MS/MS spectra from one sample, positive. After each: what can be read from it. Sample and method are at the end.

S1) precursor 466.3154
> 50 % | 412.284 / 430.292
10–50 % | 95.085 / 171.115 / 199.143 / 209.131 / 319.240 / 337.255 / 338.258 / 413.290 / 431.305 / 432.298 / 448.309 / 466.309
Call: [M+H]+ of C26H43NO6: glycocholic acid, CC(CCC(=O)NCC(=O)O)C1CCC2C3C(O)CC4CC(O)CCC4(C)C3CC(O)C12C, or an isomer much like it. Class: Steroids and steroid derivatives. (p = 0.94). Observed at 177 s.
Chance of each structure for C26H43NO6 [M+H]+: 0.45 glycocholic acid, CC(CCC(=O)NCC(=O)O)C1CCC2C3C(O)CC4CC(O)CCC4(C)C3CC(O)C12C; 0.09 CC(CCC(=O)NCC(=O)O)C1CCC2C3(O)CCC4CC(O)CCC4(C)C3CC(O)C12C; 0.06 glycohyocholic acid, CC(CCC(=O)NCC(=O)O)C1CCC2C3C(O)C(O)C4CC(O)CCC4(C)C3CCC12C; 0.03 CC(CCC(=O)O)C1CCC2C3C(O)CC4CC(O)CC(C(=O)CN)C4(C)C3CC(O)C12C; 0.37 other

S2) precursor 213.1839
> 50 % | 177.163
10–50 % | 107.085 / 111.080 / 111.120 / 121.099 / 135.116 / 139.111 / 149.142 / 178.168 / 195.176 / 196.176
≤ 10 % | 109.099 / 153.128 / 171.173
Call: Composition C13H25O2+; not identified further. (p = 0.98). Observed at 375 s.
Chance of each structure for C13H24O2 [M+H]+: 0.19 delta-Tridecalactone, CCCCCCCCC1CCCC(=O)O1; 0.81 other

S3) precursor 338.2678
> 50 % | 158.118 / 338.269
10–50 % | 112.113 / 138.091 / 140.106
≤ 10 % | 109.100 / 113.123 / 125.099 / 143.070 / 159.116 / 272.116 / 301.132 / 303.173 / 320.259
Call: Composition C20H36NO3+; not identified further. (p = 0.92). Observed at 398 s.
Chance of each structure for C20H35NO3 [M+H]+: 0.15 Palmyrolide A, CC1CCCC(=O)N(C)C=CCCC(C)C(=O)OC(C(C)(C)C)C1; 0.85 other

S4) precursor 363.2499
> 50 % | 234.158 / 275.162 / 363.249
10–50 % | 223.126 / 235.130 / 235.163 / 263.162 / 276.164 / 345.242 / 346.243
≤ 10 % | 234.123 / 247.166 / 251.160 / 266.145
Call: Ion C20H36NaO4+, likely [M+Na]+ of C20H36O4; structure open. (p = 0.94). Observed at 473 s.

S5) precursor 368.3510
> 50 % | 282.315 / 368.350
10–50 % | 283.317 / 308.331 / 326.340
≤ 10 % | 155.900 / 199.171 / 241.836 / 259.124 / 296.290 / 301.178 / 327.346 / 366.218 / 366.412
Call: Composition C23H46NO2+; not identified further. (p = 0.99). Observed at 673 s.

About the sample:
Organism: Cyanobacteria
Instrument: maXis
Preparation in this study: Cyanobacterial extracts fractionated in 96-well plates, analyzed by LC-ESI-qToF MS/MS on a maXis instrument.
Sample: method: LC-ESI-qToF MS/MS, maXis
Study: Cyanobacteria
